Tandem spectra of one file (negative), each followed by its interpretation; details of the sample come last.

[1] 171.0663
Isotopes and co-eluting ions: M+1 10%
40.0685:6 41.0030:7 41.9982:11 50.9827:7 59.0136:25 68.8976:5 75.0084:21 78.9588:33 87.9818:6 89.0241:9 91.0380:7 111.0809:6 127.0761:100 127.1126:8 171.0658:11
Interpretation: C8H11O4-; most likely C8H12O4 as [M-H]-. No structure assigned. Confidence 0.97. tR 802 s. CE 35.
Peaks:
  41.0030 C2HO-
  59.0136 C2H3O2-
  75.0084 C2H3O3-
  89.0241 C3H5O3-
  127.0761 C7H11O2-
  171.0658 C8H11O4- precursor

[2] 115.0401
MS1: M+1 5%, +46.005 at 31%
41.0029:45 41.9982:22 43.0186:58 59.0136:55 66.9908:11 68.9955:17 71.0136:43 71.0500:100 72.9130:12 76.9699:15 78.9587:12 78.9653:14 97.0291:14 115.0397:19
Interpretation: Composition C5H7O3-; not identified further. Confidence 1.00. tR 814 s. CE 35.
Peaks:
  41.0029 C2HO-
  43.0186 C2H3O-
  59.0136 C2H3O2-
  71.0136 C3H3O2-
  71.0500 C4H7O-
  97.0291 C5H5O2-
  115.0397 C5H7O3- precursor

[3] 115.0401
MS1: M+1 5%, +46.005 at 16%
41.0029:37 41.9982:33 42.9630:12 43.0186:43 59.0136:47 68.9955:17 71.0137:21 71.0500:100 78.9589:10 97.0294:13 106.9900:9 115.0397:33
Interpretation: Composition C5H7O3-; not identified further. Confidence 1.00. tR 849 s. CE 35.
Peaks:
  41.0029 C2HO-
  43.0186 C2H3O-
  59.0136 C2H3O2-
  71.0137 C3H3O2-
  71.0500 C4H7O-
  97.0294 C5H5O2-
  115.0397 C5H7O3- precursor

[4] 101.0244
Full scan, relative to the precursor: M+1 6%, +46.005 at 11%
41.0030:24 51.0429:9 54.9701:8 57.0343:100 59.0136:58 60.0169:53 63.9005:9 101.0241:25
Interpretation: Composition C4H5O3-; not identified further. Confidence 1.00. tR 893 s. CE 35.
Peaks:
  41.0030 C2HO-
  57.0343 C3H5O-
  59.0136 C2H3O2-
  101.0241 C4H5O3- precursor

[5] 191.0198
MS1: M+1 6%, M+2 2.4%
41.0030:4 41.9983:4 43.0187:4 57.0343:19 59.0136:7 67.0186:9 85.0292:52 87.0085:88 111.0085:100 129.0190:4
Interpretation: [M-H]-, C6H8O7, O=C(O)CC(O)(CC(=O)O)C(=O)O, Citric acid [level 2]. Compound class: Carboxylic acids and derivatives. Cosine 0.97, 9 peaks. tR 912 s. CE 35.
Peaks:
  41.0030 C2HO-
  43.0187 C2H3O-
  57.0343 C3H5O-
  59.0136 C2H3O2- acetate or sugar cross-ring ion
  67.0186 C4H3O-
  85.0292 C4H5O2-
  87.0085 C3H3O3-
  111.0085 C5H3O3-
  129.0190 C5H5O4-

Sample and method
Sample origin: Homo sapiens
MS platform: Thermo Orbitrap Fusion Lumos Tribrid
Preparation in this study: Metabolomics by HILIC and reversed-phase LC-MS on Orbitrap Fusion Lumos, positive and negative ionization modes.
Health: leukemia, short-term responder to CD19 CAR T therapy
Material: CAR-T cells
Method: HILIC negative mode
Treatment: rapamycin (mTOR inhibitor)
Dataset: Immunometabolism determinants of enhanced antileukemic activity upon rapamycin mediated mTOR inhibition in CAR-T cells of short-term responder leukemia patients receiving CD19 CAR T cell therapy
